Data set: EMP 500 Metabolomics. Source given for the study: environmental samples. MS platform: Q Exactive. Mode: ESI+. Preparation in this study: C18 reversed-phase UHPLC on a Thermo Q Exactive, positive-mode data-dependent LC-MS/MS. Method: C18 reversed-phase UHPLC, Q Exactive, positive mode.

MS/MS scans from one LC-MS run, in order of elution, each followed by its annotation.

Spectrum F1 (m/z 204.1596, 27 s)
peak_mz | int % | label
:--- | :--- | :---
55.0548 | 2 | 
60.0449 | 3 | 
73.0651 | 10 | C4H9O+
84.9599 | 2 | 
86.0966 | 100 | C5H12N+
132.1021 | 74 | C6H14NO2+ (loss of C4H8O)
158.1542 | 6 | C9H20NO+ (loss of CH2O2)
177.0437 | 3 | 
204.1597 | 51 | precursor
Annotation: C10H22NO3+; most likely C10H21NO3 as [M+H]+. No structure assigned. Class: Carboxylic acids and derivatives. Estimated probability 0.99.
Possible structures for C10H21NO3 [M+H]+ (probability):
  CC(C)CC(NC(C)(C)CO)C(=O)O (in silico): 15%
  something else: 85%

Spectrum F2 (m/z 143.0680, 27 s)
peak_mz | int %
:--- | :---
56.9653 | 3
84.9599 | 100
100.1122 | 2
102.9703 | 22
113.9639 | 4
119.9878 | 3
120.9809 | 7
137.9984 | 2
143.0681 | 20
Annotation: Not annotated.

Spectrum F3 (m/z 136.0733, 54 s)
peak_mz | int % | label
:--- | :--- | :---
55.9350 | 4 | 
73.0651 | 100 | C4H9O+ (loss of C2H2NNa)
74.0684 | 6 | 
76.9281 | 14 | 
81.0701 | 4 | C6H9+ (loss of H2NNaO)
89.0598 | 17 | 
91.0542 | 6 | 
95.0861 | 2 | 
107.0857 | 5 | 
136.0737 | 26 | precursor
Annotation: Composition C6H11NNaO+; not identified further. Another ion of the same compound would help confirm this. Estimated probability 0.95.

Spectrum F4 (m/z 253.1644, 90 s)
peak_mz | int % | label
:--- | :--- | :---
59.0496 | 18 | C3H7O+
80.9479 | 4 | 
82.9452 | 3 | 
84.9599 | 5 | 
87.0442 | 5 | C4H7O2+
89.0598 | 100 | C4H9O2+
103.0754 | 6 | C5H11O2+
107.0703 | 4 | 
133.0859 | 32 | C6H13O3+
147.1017 | 4 | 
151.0968 | 7 | C6H15O4+
177.1125 | 6 | C8H17O4+ (loss of C3H8O2)
195.1227 | 2 | 
230.8812 | 2 | 
253.1641 | 2 | precursor
Annotation: Composition C11H25O6+; not identified further. Class: Organooxygen compounds. Estimated probability 1.00.

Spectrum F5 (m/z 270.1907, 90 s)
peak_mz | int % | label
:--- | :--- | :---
59.0496 | 13 | C3H7O+
80.9479 | 5 | 
82.9450 | 2 | 
84.9601 | 10 | 
87.0441 | 2 | 
89.0598 | 100 | C4H9O2+
90.0634 | 2 | 
103.0757 | 7 | C5H11O2+
107.0704 | 3 | 
133.0861 | 41 | C6H13O3+
147.1022 | 6 | C7H15O3+
151.0971 | 11 | C6H15O4+
177.1131 | 8 | C8H17O4+ (loss of C3H11NO2)
195.1231 | 7 | C8H19O5+ (loss of C3H9NO)
253.1646 | 28 | C11H25O6+ (loss of NH3)
Annotation: C11H28NO6+; most likely C11H24O6 as [M+NH4]+. No structure assigned. Estimated probability 0.99.
Possible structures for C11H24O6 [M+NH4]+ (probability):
  CC(CO)OCCOCCOCCOCCO (in silico): 10%
  CC(O)COCCOCCOCCOCCO: 10%
  2,5,8,11,14-Pentaoxahexadecan-16-ol, COCCOCCOCCOCCOCCO: 7%
  something else: 73%
